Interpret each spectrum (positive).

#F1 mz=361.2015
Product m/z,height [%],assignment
93.070,15,C7H9+
95.086,15,C7H11+
105.070,16,C8H9+
107.086,17,C8H11+
109.065,17,C7H9O+
119.086,22,C9H11+
121.102,16,C9H13+
133.101,17,C10H13+
143.086,13,C11H11+
145.101,18,C11H13+
157.102,22,C12H13+
159.117,19,C12H15+
171.117,19,C13H15+ loss of C8H14O5
173.096,15,C12H13O+ loss of C9H16O4
185.133,17,C14H17+ loss of C7H12O5
187.112,16,C13H15O+ loss of C8H14O4
188.106,16,
199.112,16,C14H15O+ loss of C7H14O4
237.128,14,
241.123,14,C16H17O2+ loss of C5H12O3
241.159,14,C17H21O+ loss of C4H8O4
255.138,21,C17H19O2+ loss of C4H10O3
265.160,14,C19H21O+ loss of C2H8O4
269.156,19,
283.134,18,C18H19O3+ loss of C3H10O2
283.170,27,C19H23O2+ loss of C2H6O3
287.164,15,C18H23O3+ loss of C3H6O2
301.144,19,C18H21O4+ loss of C3H8O
301.180,19,C19H25O3+ loss of C2H4O2
311.165,21,C20H23O3+ loss of CH6O2
315.197,19,C20H27O3+ loss of CH2O2
329.138,20,
329.176,25,C20H25O4+ loss of CH4O
343.153,15,
343.191,34,C21H27O4+ loss of H2O
361.201,100,C21H29O5+ precursor
Call: Composition C21H29O5+; not identified further. tR 9.3 min.

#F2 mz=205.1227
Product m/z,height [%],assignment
81.070,2,C6H9+ loss of C7H8O2
91.054,2,C7H7+ loss of C6H10O2
93.070,3,C7H9+ loss of C6H8O2
95.049,2,C6H7O+ loss of C7H10O
105.070,5,C8H9+ loss of C5H8O2
107.086,6,C8H11+ loss of C5H6O2
109.065,3,C7H9O+ loss of C6H8O
117.070,3,C9H9+ loss of C4H8O2
119.086,4,C9H11+ loss of C4H6O2
121.065,3,C8H9O+ loss of C5H8O
121.101,4,C9H13+ loss of C4H4O2
125.096,2,C8H13O+ loss of C5H4O
127.103,2,
131.086,7,C10H11+ loss of C3H6O2
133.101,3,C10H13+ loss of C3H4O2
135.044,2,C8H7O2+ loss of C5H10
135.081,6,C9H11O+ loss of C4H6O
135.117,3,C10H15+ loss of C3H2O2
145.065,3,C10H9O+ loss of C3H8O
145.101,12,C11H13+ loss of C2H4O2
147.080,3,C10H11O+ loss of C3H6O
149.023,4,
149.060,2,C9H9O2+ loss of C4H8
149.096,3,C10H13O+ loss of C3H4O
149.133,3,C11H17+ loss of C2O2
159.117,22,C12H15+ loss of CH2O2
161.097,3,C11H13O+ loss of C2H4O
161.133,2,C12H17+ loss of CO2
163.076,5,C10H11O2+ loss of C3H6
163.112,11,C11H15O+ loss of C2H2O
177.091,2,C11H13O2+ loss of C2H4
177.128,11,C12H17O+ loss of CO
187.112,14,C13H15O+ loss of H2O
187.148,2,
190.098,3,C12H14O2+•
205.123,100,C13H17O2+ precursor
Call: Composition C13H17O2+; not identified further. tR 9.3 min.

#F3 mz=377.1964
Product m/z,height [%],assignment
81.070,16,C6H9+
95.049,16,C6H7O+
95.086,23,C7H11+
105.070,17,C8H9+
107.086,28,C8H11+
109.101,20,C8H13+
119.086,26,C9H11+
121.101,17,C9H13+
133.102,23,C10H13+
143.086,16,C11H11+
145.102,24,C11H13+
157.101,23,C12H13+
159.117,20,C12H15+
161.096,23,C11H13O+
169.102,16,C13H13+
171.117,22,C13H15+
173.097,18,C12H13O+
183.117,17,C14H15+ loss of C7H14O6
187.112,21,C13H15O+ loss of C8H14O5
197.133,17,C15H17+ loss of C6H12O6
211.112,22,C15H15O+ loss of C6H14O5
225.128,17,C16H17O+ loss of C5H12O5
239.145,19,
253.160,17,C18H21O+ loss of C3H8O5
257.154,19,C17H21O2+ loss of C4H8O4
271.170,21,C18H23O2+ loss of C3H6O4
281.154,17,C19H21O2+ loss of C2H8O4
285.149,23,C18H21O3+ loss of C3H8O3
299.165,39,C19H23O3+ loss of C2H6O3
317.175,17,C19H25O4+ loss of C2H4O2
327.160,28,C20H23O4+ loss of CH6O2
331.191,21,C20H27O4+ loss of CH2O2
341.175,21,C21H25O4+ loss of 2 H2O
345.169,25,C20H25O5+ loss of CH4O
359.186,30,C21H27O5+ loss of H2O
377.195,100,C21H29O6+ precursor
Call: C21H29O6+; most likely C21H28O6 as [M+H]+. No structure assigned. Class: Prenol lipids. tR 9.3 min.

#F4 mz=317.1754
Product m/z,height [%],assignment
81.070,13,C6H9+
95.086,16,C7H11+
107.086,18,C8H11+
109.102,14,C8H13+
119.086,17,C9H11+ loss of C10H14O4
121.102,14,C9H13+ loss of C10H12O4
133.101,14,C10H13+ loss of C9H12O4
135.081,17,C9H11O+ loss of C10H14O3
145.101,13,C11H13+ loss of C8H12O4
147.081,11,C10H11O+ loss of C9H14O3
147.117,12,C11H15+ loss of C8H10O4
157.101,15,C12H13+ loss of C7H12O4
159.117,16,C12H15+ loss of C7H10O4
161.097,12,C11H13O+ loss of C8H12O3
169.101,12,C13H13+ loss of C6H12O4
171.117,16,C13H15+ loss of C6H10O4
173.097,16,C12H13O+ loss of C7H12O3
173.134,13,
175.112,12,C12H15O+ loss of C7H10O3
183.117,15,C14H15+ loss of C5H10O4
185.133,11,C14H17+ loss of C5H8O4
197.133,18,C15H17+ loss of C4H8O4
211.112,15,C15H15O+ loss of C4H10O3
211.148,14,C16H19+ loss of C3H6O4
215.108,12,C14H15O2+ loss of C5H10O2
225.129,13,
239.144,19,C17H19O+ loss of C2H6O3
243.138,18,C16H19O2+ loss of C3H6O2
253.160,14,
257.117,11,C16H17O3+ loss of C3H8O
257.154,24,C17H21O2+ loss of C2H4O2
271.170,27,C18H23O2+ loss of CH2O2
285.149,13,C18H21O3+ loss of CH4O
299.165,35,C19H23O3+ loss of H2O
299.201,17,
317.175,100,C19H25O4+ precursor
Call: Composition C19H25O4+; not identified further. tR 9.3 min.

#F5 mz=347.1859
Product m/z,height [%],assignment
93.070,16,C7H9+
95.086,14,C7H11+
105.070,16,C8H9+
107.086,20,C8H11+
109.065,17,C7H9O+
109.102,14,C8H13+
119.086,19,C9H11+
121.101,18,C9H13+
123.081,16,C8H11O+
131.086,15,C10H11+
133.101,15,C10H13+
145.101,17,C11H13+
157.102,21,C12H13+ loss of C8H14O5
159.118,21,C12H15+ loss of C8H12O5
171.117,24,C13H15+ loss of C7H12O5
173.097,16,C12H13O+ loss of C8H14O4
183.117,16,C14H15+ loss of C6H12O5
185.133,16,C14H17+ loss of C6H10O5
195.117,16,C15H15+ loss of C5H12O5
199.113,16,C14H15O+ loss of C6H12O4
227.108,17,C15H15O2+ loss of C5H12O3
227.144,15,C16H19O+ loss of C4H8O4
241.123,14,C16H17O2+ loss of C4H10O3
241.159,15,C17H21O+ loss of C3H6O4
255.137,16,C17H19O2+ loss of C3H8O3
269.154,22,C18H21O2+ loss of C2H6O3
283.170,26,C19H23O2+ loss of CH2O2 + H2O
287.165,23,C18H23O3+ loss of C2H4O2
297.149,14,C19H21O3+ loss of CH6O2
301.180,25,C19H25O3+ loss of CH2O2
301.216,14,
311.164,21,C20H23O3+ loss of 2 H2O
315.160,20,C19H23O4+ loss of CH4O
329.175,37,C20H25O4+ loss of H2O
329.212,21,
347.185,100,C20H27O5+ precursor
Call: Composition C20H27O5+; not identified further. tR 9.3 min.

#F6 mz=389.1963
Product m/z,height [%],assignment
81.070,9,C6H9+
93.070,12,C7H9+
95.086,11,C7H11+
105.070,10,C8H9+
107.086,10,C8H11+
109.065,9,C7H9O+
109.101,10,C8H13+
119.086,13,C9H11+
121.065,8,C8H9O+
121.101,10,C9H13+
131.086,8,C10H11+
133.102,9,C10H13+
135.081,8,C9H11O+
143.086,8,C11H11+
145.102,9,C11H13+
149.096,8,C10H13O+
157.102,10,C12H13+
159.117,9,C12H15+
161.096,8,C11H13O+
171.117,12,C13H15+
183.117,9,C14H15+
187.113,7,C13H15O+
197.133,8,C15H17+ loss of C7H12O6
199.112,8,C14H15O+ loss of C8H14O5
209.133,8,C16H17+ loss of C6H12O6
265.161,10,
283.170,8,C19H23O2+ loss of C3H6O4
297.185,10,C20H25O2+ loss of C2H4O4
311.166,8,C20H23O3+ loss of C2H6O3
325.181,9,C21H25O3+ loss of CH2O2 + H2O
329.176,9,
343.191,7,C21H27O4+ loss of CH2O2
357.170,11,C21H25O5+ loss of CH4O
371.186,14,C22H27O5+ loss of H2O
371.224,7,
389.195,100,C22H29O6+ precursor
Call: Composition C22H29O6+; not identified further. tR 9.3 min.

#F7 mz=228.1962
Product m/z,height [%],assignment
79.054,5,C6H7+ loss of C7H19NO2
81.070,40,C6H9+ loss of C7H17NO2
83.086,36,C6H11+ loss of C7H15NO2
85.065,6,C5H9O+ loss of C8H17NO
91.054,6,C7H7+ loss of C6H19NO2
93.070,12,C7H9+ loss of C6H17NO2
95.086,100,C7H11+ loss of C6H15NO2
97.065,8,C6H9O+ loss of C7H17NO
97.101,27,C7H13+ loss of C6H13NO2
99.081,4,
105.070,7,C8H9+ loss of C5H17NO2
107.086,8,C8H11+ loss of C5H15NO2
109.101,64,C8H13+ loss of C5H13NO2
111.081,11,C7H11O+ loss of C6H15NO
111.117,4,C8H15+ loss of C5H11NO2
115.075,3,
119.086,18,C9H11+ loss of C4H15NO2
121.101,6,C9H13+ loss of C4H13NO2
123.081,5,C8H11O+ loss of C5H15NO
123.117,9,C9H15+ loss of C4H11NO2
125.096,3,
129.091,3,
133.101,22,C10H13+ loss of C3H13NO2
135.117,6,C10H15+ loss of C3H11NO2
137.096,8,
141.091,2,
147.117,12,C11H15+ loss of C2H11NO2
149.133,8,C11H17+ loss of C2H9NO2
151.112,4,
151.148,11,C11H19+ loss of C2H7NO2
155.107,2,
175.148,64,C13H19+ loss of 2 H2O + NH3
193.159,26,C13H21O+ loss of H2O + NH3
210.186,3,
211.169,8,C13H23O2+ loss of NH3
228.196,11,C13H26NO2+ precursor
Call: Composition C13H26NO2+; not identified further. Class: Fatty Acyls. tR 9.3 min.

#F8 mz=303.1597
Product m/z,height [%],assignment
93.070,15,C7H9+
95.086,15,C7H11+
105.070,14,C8H9+ loss of C10H14O4
107.086,14,C8H11+ loss of C10H12O4
109.101,14,C8H13+ loss of C10H10O4
119.086,21,C9H11+ loss of C9H12O4
121.101,12,C9H13+ loss of C9H10O4
133.102,16,C10H13+ loss of C8H10O4
135.081,11,C9H11O+ loss of C9H12O3
145.102,16,C11H13+ loss of C7H10O4
157.101,19,C12H13+ loss of C6H10O4
159.081,14,C11H11O+ loss of C7H12O3
159.117,14,C12H15+ loss of C6H8O4
161.097,13,C11H13O+ loss of C7H10O3
169.102,14,C13H13+ loss of C5H10O4
171.117,17,C13H15+ loss of C5H8O4
173.097,16,C12H13O+ loss of C6H10O3
173.133,14,C13H17+ loss of C5H6O4
175.112,13,C12H15O+ loss of C6H8O3
183.117,22,C14H15+ loss of C4H8O4
185.133,14,C14H17+ loss of C4H6O4
187.112,14,C13H15O+ loss of C5H8O3
197.133,21,C15H17+ loss of C3H6O4
199.112,12,C14H15O+ loss of C4H8O3
201.128,15,C14H17O+ loss of C4H6O3
211.149,13,C16H19+ loss of C2H4O4
225.129,17,
229.123,14,C15H17O2+ loss of C3H6O2
239.144,16,C17H19O+ loss of CH2O2 + H2O
243.139,30,C16H19O2+ loss of C2H4O2
257.154,34,C17H21O2+ loss of CH2O2
257.191,15,
271.134,13,C17H19O3+ loss of CH4O
285.149,32,C18H21O3+ loss of H2O
285.186,34,
303.159,100,C18H23O4+ precursor
Call: Composition C18H23O4+; not identified further. tR 9.4 min.

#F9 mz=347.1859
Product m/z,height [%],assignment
93.070,18,C7H9+
95.086,17,C7H11+
105.070,24,C8H9+
107.086,24,C8H11+
109.065,16,C7H9O+
119.086,18,C9H11+
121.101,16,C9H13+
133.101,19,C10H13+
135.081,16,C9H11O+
145.102,20,C11H13+
147.081,16,C10H11O+
147.117,16,C11H15+
157.101,22,C12H13+ loss of C8H14O5
159.117,24,C12H15+ loss of C8H12O5
171.118,21,C13H15+ loss of C7H12O5
173.133,16,C13H17+ loss of C7H10O5
185.096,15,C13H13O+ loss of C7H14O4
187.112,15,C13H15O+ loss of C7H12O4
197.132,16,C15H17+ loss of C5H10O5
199.112,16,C14H15O+ loss of C6H12O4
209.134,16,
213.127,21,C15H17O+ loss of C5H10O4
227.143,16,C16H19O+ loss of C4H8O4
241.124,17,
241.160,17,C17H21O+ loss of C3H6O4
255.139,21,C17H19O2+ loss of C3H8O3
269.154,32,C18H21O2+ loss of C2H6O3
283.170,21,C19H23O2+ loss of CH2O2 + H2O
287.165,21,C18H23O3+ loss of C2H4O2
297.150,18,C19H21O3+ loss of CH6O2
301.181,27,C19H25O3+ loss of CH2O2
311.165,17,C20H23O3+ loss of 2 H2O
315.159,24,C19H23O4+ loss of CH4O
329.175,37,C20H25O4+ loss of H2O
329.212,17,
347.185,100,C20H27O5+ precursor
Call: Composition C20H27O5+; not identified further. tR 9.4 min.

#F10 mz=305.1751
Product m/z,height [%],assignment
93.070,13,C7H9+
95.086,13,C7H11+
105.070,13,C8H9+
107.086,25,C8H11+ loss of C10H14O4
109.065,13,C7H9O+ loss of C11H16O3
109.101,13,C8H13+ loss of C10H12O4
119.086,19,C9H11+ loss of C9H14O4
121.101,15,C9H13+ loss of C9H12O4
133.101,17,C10H13+ loss of C8H12O4
145.102,17,C11H13+ loss of C7H12O4
157.102,22,C12H13+ loss of C6H12O4
159.117,25,C12H15+ loss of C6H10O4
161.096,15,C11H13O+ loss of C7H12O3
171.117,23,C13H15+ loss of C5H10O4
173.133,13,C13H17+ loss of C5H8O4
175.112,13,C12H15O+ loss of C6H10O3
185.133,19,C14H17+ loss of C4H8O4
189.128,12,C13H17O+ loss of C5H8O3
199.148,16,C15H19+ loss of C3H6O4
203.107,15,C13H15O2+ loss of C5H10O2
213.129,14,C15H17O+ loss of C3H8O3
213.164,12,C16H21+ loss of C2H4O4
217.124,12,
227.107,12,C15H15O2+ loss of C3H10O2
227.144,21,C16H19O+ loss of C2H6O3
231.101,14,
231.139,15,C15H19O2+ loss of C3H6O2
241.160,14,C17H21O+ loss of CH2O2 + H2O
245.117,19,C15H17O3+ loss of C3H8O
245.154,27,C16H21O2+ loss of C2H4O2
259.170,24,C17H23O2+ loss of CH2O2
269.154,14,C18H21O2+ loss of 2 H2O
273.149,12,C17H21O3+ loss of CH4O
287.165,30,C18H23O3+ loss of H2O
287.201,26,
305.175,100,C18H25O4+ precursor
Call: Composition C18H25O4+; not identified further. tR 9.5 min.

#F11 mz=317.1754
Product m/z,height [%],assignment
81.070,14,C6H9+
93.070,14,C7H9+
95.086,17,C7H11+
105.070,16,C8H9+
107.086,17,C8H11+
109.101,16,C8H13+
119.086,18,C9H11+ loss of C10H14O4
121.101,16,C9H13+ loss of C10H12O4
133.101,16,C10H13+ loss of C9H12O4
135.081,13,C9H11O+ loss of C10H14O3
145.101,21,C11H13+ loss of C8H12O4
147.117,15,C11H15+ loss of C8H10O4
157.102,19,C12H13+ loss of C7H12O4
159.117,20,C12H15+ loss of C7H10O4
169.101,15,C13H13+ loss of C6H12O4
171.117,19,C13H15+ loss of C6H10O4
173.097,18,C12H13O+ loss of C7H12O3
183.117,19,C14H15+ loss of C5H10O4
185.133,13,C14H17+ loss of C5H8O4
187.113,14,C13H15O+ loss of C6H10O3
197.133,21,C15H17+ loss of C4H8O4
211.149,18,C16H19+ loss of C3H6O4
215.108,14,C14H15O2+ loss of C5H10O2
215.143,14,C15H19O+ loss of C4H6O3
225.128,15,C16H17O+ loss of C3H8O3
225.164,14,C17H21+ loss of C2H4O4
239.144,23,C17H19O+ loss of C2H6O3
243.139,19,C16H19O2+ loss of C3H6O2
257.117,13,C16H17O3+ loss of C3H8O
257.154,31,C17H21O2+ loss of C2H4O2
271.170,30,C18H23O2+ loss of CH2O2
281.154,13,C19H21O2+ loss of 2 H2O
285.149,20,C18H21O3+ loss of CH4O
299.165,45,C19H23O3+ loss of H2O
299.201,21,
317.174,100,C19H25O4+ precursor
Call: Composition C19H25O4+; not identified further. tR 9.5 min.

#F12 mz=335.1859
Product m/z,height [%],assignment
81.070,31,C6H9+
95.086,33,C7H11+
105.070,25,C8H9+
107.086,32,C8H11+
109.065,26,C7H9O+
109.101,26,C8H13+
119.086,37,C9H11+
121.101,31,C9H13+
133.101,32,C10H13+
135.080,30,C9H11O+
143.086,26,C11H11+ loss of C8H16O5
145.101,31,C11H13+ loss of C8H14O5
157.102,29,C12H13+ loss of C7H14O5
159.117,38,C12H15+ loss of C7H12O5
171.117,27,C13H15+ loss of C6H12O5
173.096,30,C12H13O+ loss of C7H14O4
173.133,28,C13H17+ loss of C6H10O5
183.117,29,C14H15+ loss of C5H12O5
187.112,30,C13H15O+ loss of C6H12O4
197.133,39,C15H17+ loss of C4H10O5
201.128,25,C14H17O+ loss of C5H10O4
211.148,26,C16H19+ loss of C3H8O5
215.108,26,C14H15O2+ loss of C5H12O3
215.143,26,C15H19O+ loss of C4H8O4
225.128,30,C16H17O+ loss of C3H10O4
229.123,24,C15H17O2+ loss of C4H10O3
229.159,28,C16H21O+ loss of C3H6O4
243.138,48,C16H19O2+ loss of C3H8O3
257.154,60,C17H21O2+ loss of C2H6O3
275.165,41,C17H23O3+ loss of C2H4O2
285.149,34,C18H21O3+ loss of CH6O2
299.165,27,C19H23O3+ loss of 2 H2O
303.160,45,C18H23O4+ loss of CH4O
317.175,46,C19H25O4+ loss of H2O
317.212,36,
335.185,100,C19H27O5+ precursor
Call: Composition C19H27O5+; not identified further. tR 9.5 min.

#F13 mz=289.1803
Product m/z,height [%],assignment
95.086,12,C7H11+ loss of C11H14O3
105.070,11,C8H9+ loss of C10H16O3
107.086,12,C8H11+ loss of C10H14O3
109.101,14,C8H13+ loss of C10H12O3
119.086,17,C9H11+ loss of C9H14O3
121.101,11,C9H13+ loss of C9H12O3
131.085,11,C10H11+ loss of C8H14O3
133.101,15,C10H13+ loss of C8H12O3
145.102,20,C11H13+ loss of C7H12O3
147.081,13,C10H11O+ loss of C8H14O2
147.117,11,C11H15+ loss of C7H10O3
149.060,10,C9H9O2+ loss of C9H16O
157.101,17,C12H13+ loss of C6H12O3
159.117,17,C12H15+ loss of C6H10O3
161.096,11,C11H13O+ loss of C7H12O2
169.102,15,C13H13+ loss of C5H12O3
171.117,25,C13H15+ loss of C5H10O3
173.096,14,C12H13O+ loss of C6H12O2
173.133,13,C13H17+ loss of C5H8O3
175.076,16,C11H11O2+ loss of C7H14O
183.117,20,C14H15+ loss of C4H10O3
185.133,11,C14H17+ loss of C4H8O3
187.112,18,C13H15O+ loss of C5H10O2
201.127,15,C14H17O+ loss of C4H8O2
211.112,13,C15H15O+ loss of C3H10O2
211.148,14,C16H19+ loss of C2H6O3
215.107,20,C14H15O2+ loss of C4H10O
225.164,13,C17H21+ loss of CH2O2 + H2O
229.123,22,C15H17O2+ loss of C3H8O
229.159,23,C16H21O+ loss of C2H4O2
231.138,11,C15H19O2+ loss of C3H6O
233.118,11,C14H17O3+ loss of C4H8
243.174,24,C17H23O+ loss of CH2O2
271.134,12,
271.170,45,C18H23O2+ loss of H2O
289.180,100,C18H25O3+ precursor
Call: Composition C18H25O3+; not identified further. tR 9.5 min.

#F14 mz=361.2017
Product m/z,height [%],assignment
81.070,16,C6H9+
95.086,20,C7H11+
107.086,20,C8H11+
119.086,16,C9H11+
121.101,18,C9H13+
133.101,15,C10H13+
135.081,16,C9H11O+
143.086,15,C11H11+
145.101,16,C11H13+
157.101,22,C12H13+
159.117,16,C12H15+
169.102,15,C13H13+ loss of C8H16O5
171.117,19,C13H15+ loss of C8H14O5
173.096,23,C12H13O+ loss of C9H16O4
185.132,24,C14H17+ loss of C7H12O5
187.112,20,C13H15O+ loss of C8H14O4
195.117,16,C15H15+ loss of C6H14O5
197.132,17,C15H17+ loss of C6H12O5
199.112,19,C14H15O+ loss of C7H14O4
209.133,18,C16H17+ loss of C5H12O5
241.160,15,C17H21O+ loss of C4H8O4
255.139,20,C17H19O2+ loss of C4H10O3
269.154,21,C18H21O2+ loss of C3H8O3
283.133,15,C18H19O3+ loss of C3H10O2
283.170,40,C19H23O2+ loss of C2H6O3
297.186,15,C20H25O2+ loss of CH2O2 + H2O
301.180,24,C19H25O3+ loss of C2H4O2
311.165,21,C20H23O3+ loss of CH6O2
315.160,15,C19H23O4+ loss of C2H6O
315.196,17,C20H27O3+ loss of CH2O2
325.180,16,C21H25O3+ loss of 2 H2O
329.138,16,
329.175,35,C20H25O4+ loss of CH4O
343.154,16,
343.191,28,C21H27O4+ loss of H2O
361.201,100,C21H29O5+ precursor
Call: Composition C21H29O5+; not identified further. tR 9.5 min.

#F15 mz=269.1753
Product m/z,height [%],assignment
81.070,24,C6H9+ loss of C9H16O4
83.086,11,C6H11+ loss of C9H14O4
85.101,12,C6H13+ loss of C9H12O4
93.070,17,C7H9+ loss of C8H16O4
95.086,41,C7H11+ loss of C8H14O4
107.086,29,C8H11+ loss of C7H14O4
109.101,61,C8H13+ loss of C7H12O4
121.065,14,C8H9O+ loss of C7H16O3
121.101,29,C9H13+ loss of C6H12O4
123.081,13,C8H11O+ loss of C7H14O3
123.117,40,C9H15+ loss of C6H10O4
125.060,15,C7H9O2+ loss of C8H16O2
133.101,12,C10H13+ loss of C5H12O4
135.081,13,C9H11O+ loss of C6H14O3
135.117,13,C10H15+ loss of C5H10O4
139.076,25,C8H11O2+ loss of C7H14O2
145.102,12,C11H13+ loss of C4H12O4
151.148,14,C11H19+ loss of C4H6O4
153.091,17,C9H13O2+ loss of C6H12O2
163.148,31,C12H19+ loss of C3H6O4
165.164,30,C12H21+ loss of C3H4O4
167.071,11,C9H11O3+ loss of C6H14O
167.107,22,C10H15O2+ loss of C5H10O2
173.133,15,C13H17+ loss of C2H8O4
177.091,12,
191.143,17,C13H19O+ loss of C2H6O3
195.102,100,C11H15O3+ loss of C4H10O
205.158,16,C14H21O+ loss of CH2O2 + H2O
207.138,11,C13H19O2+ loss of C2H6O2
209.133,12,
209.154,45,C13H21O2+ loss of C2H4O2
219.138,11,C14H19O2+ loss of CH6O2
233.154,22,C15H21O2+ loss of 2 H2O
237.149,11,C14H21O3+ loss of CH4O
251.165,24,C15H23O3+ loss of H2O
269.177,27,C15H25O4+ precursor
Call: Composition C15H25O4+; not identified further. tR 9.5 min.

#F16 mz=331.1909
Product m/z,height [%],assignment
93.070,14,C7H9+
95.086,12,C7H11+
98.984,23,
105.034,29,C7H5O+
105.070,14,C8H9+
107.086,14,C8H11+
109.101,16,C8H13+
119.086,15,C9H11+
133.101,12,C10H13+ loss of C10H14O4
145.101,12,C11H13+ loss of C9H14O4
157.101,16,C12H13+ loss of C8H14O4
161.097,12,C11H13O+ loss of C9H14O3
169.101,13,C13H13+ loss of C7H14O4
171.117,14,C13H15+ loss of C7H12O4
173.096,12,C12H13O+ loss of C8H14O3
173.133,12,C13H17+ loss of C7H10O4
183.117,14,C14H15+ loss of C6H12O4
185.133,13,C14H17+ loss of C6H10O4
197.133,14,C15H17+ loss of C5H10O4
211.112,16,C15H15O+ loss of C5H12O3
211.149,12,C16H19+ loss of C4H8O4
215.107,13,C14H15O2+ loss of C6H12O2
225.128,14,C16H17O+ loss of C4H10O3
229.123,15,C15H17O2+ loss of C5H10O2
239.144,13,C17H19O+ loss of C3H8O3
253.160,19,
257.118,14,C16H17O3+ loss of C4H10O
257.154,13,C17H21O2+ loss of C3H6O2
271.136,18,
271.169,26,C18H23O2+ loss of C2H4O2
285.185,27,C19H25O2+ loss of CH2O2
295.170,12,C20H23O2+ loss of 2 H2O
299.165,20,C19H23O3+ loss of CH4O
313.143,13,
313.181,42,C20H25O3+ loss of H2O
331.191,100,C20H27O4+ precursor
Call: Composition C20H27O4+; not identified further. tR 9.5 min.

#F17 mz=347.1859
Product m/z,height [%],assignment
81.070,15,C6H9+
93.070,14,C7H9+
95.086,21,C7H11+
105.070,15,C8H9+
107.086,18,C8H11+
109.065,15,C7H9O+
109.101,19,C8H13+
119.086,24,C9H11+
121.101,19,C9H13+
133.101,21,C10H13+
135.080,14,C9H11O+
145.101,22,C11H13+
149.097,15,C10H13O+ loss of C10H14O4
157.101,17,C12H13+ loss of C8H14O5
159.117,20,C12H15+ loss of C8H12O5
171.117,19,C13H15+ loss of C7H12O5
173.097,17,C12H13O+ loss of C8H14O4
173.133,15,C13H17+ loss of C7H10O5
185.133,18,C14H17+ loss of C6H10O5
191.107,20,C12H15O2+ loss of C8H12O3
199.112,19,C14H15O+ loss of C6H12O4
213.128,20,C15H17O+ loss of C5H10O4
227.109,14,
227.144,20,C16H19O+ loss of C4H8O4
241.159,17,C17H21O+ loss of C3H6O4
255.138,19,C17H19O2+ loss of C3H8O3
255.175,15,C18H23O+ loss of C2H4O4
269.154,27,C18H21O2+ loss of C2H6O3
283.170,23,C19H23O2+ loss of CH2O2 + H2O
287.164,26,C18H23O3+ loss of C2H4O2
297.149,15,C19H21O3+ loss of CH6O2
301.181,25,C19H25O3+ loss of CH2O2
315.160,24,C19H23O4+ loss of CH4O
329.175,36,C20H25O4+ loss of H2O
329.212,17,
347.185,100,C20H27O5+ precursor
Call: Composition C20H27O5+; not identified further. tR 9.5 min.

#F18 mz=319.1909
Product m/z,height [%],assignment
81.070,22,C6H9+
93.070,19,C7H9+
95.086,26,C7H11+
105.070,22,C8H9+
107.086,25,C8H11+
109.101,20,C8H13+
119.086,23,C9H11+
121.101,21,C9H13+ loss of C10H14O4
133.102,26,C10H13+ loss of C9H14O4
145.101,27,C11H13+ loss of C8H14O4
157.101,29,C12H13+ loss of C7H14O4
159.117,22,C12H15+ loss of C7H12O4
161.096,20,C11H13O+ loss of C8H14O3
171.118,24,C13H15+ loss of C6H12O4
173.133,19,
185.098,17,
185.133,25,C14H17+ loss of C5H10O4
199.112,24,C14H15O+ loss of C5H12O3
199.149,18,
213.128,24,C15H17O+ loss of C4H10O3
217.123,16,C14H17O2+ loss of C5H10O2
227.108,18,
241.123,24,C16H17O2+ loss of C3H10O2
241.159,21,C17H21O+ loss of C2H6O3
245.154,25,C16H21O2+ loss of C3H6O2
255.175,19,C18H23O+ loss of CH2O2 + H2O
259.134,21,C16H19O3+ loss of C3H8O
259.170,21,C17H23O2+ loss of C2H4O2
273.186,41,C18H25O2+ loss of CH2O2
283.170,22,C19H23O2+ loss of 2 H2O
287.129,23,
287.165,24,
301.143,21,
301.180,58,C19H25O3+ loss of H2O
301.217,26,
319.191,100,C19H27O4+ precursor
Call: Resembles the [M+H]+ spectrum of parthenolide (C=C1C(=O)OC2C1CCC(C)=CCCC1(C)OC21, m/z 249.1485); the precursor differs by +C4H6O. So [M+H]+ of C19H26O4. The link is tentative. tR 9.5 min.

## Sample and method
Source given for the study: environmental samples
MS platform: Q Exactive
Material: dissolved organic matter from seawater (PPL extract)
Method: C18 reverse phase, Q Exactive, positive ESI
Extract: solid phase extraction (PPL), methanol
Study: Lab ETNP 2017 and 2018
Keywords: DOM, marine metabolomes
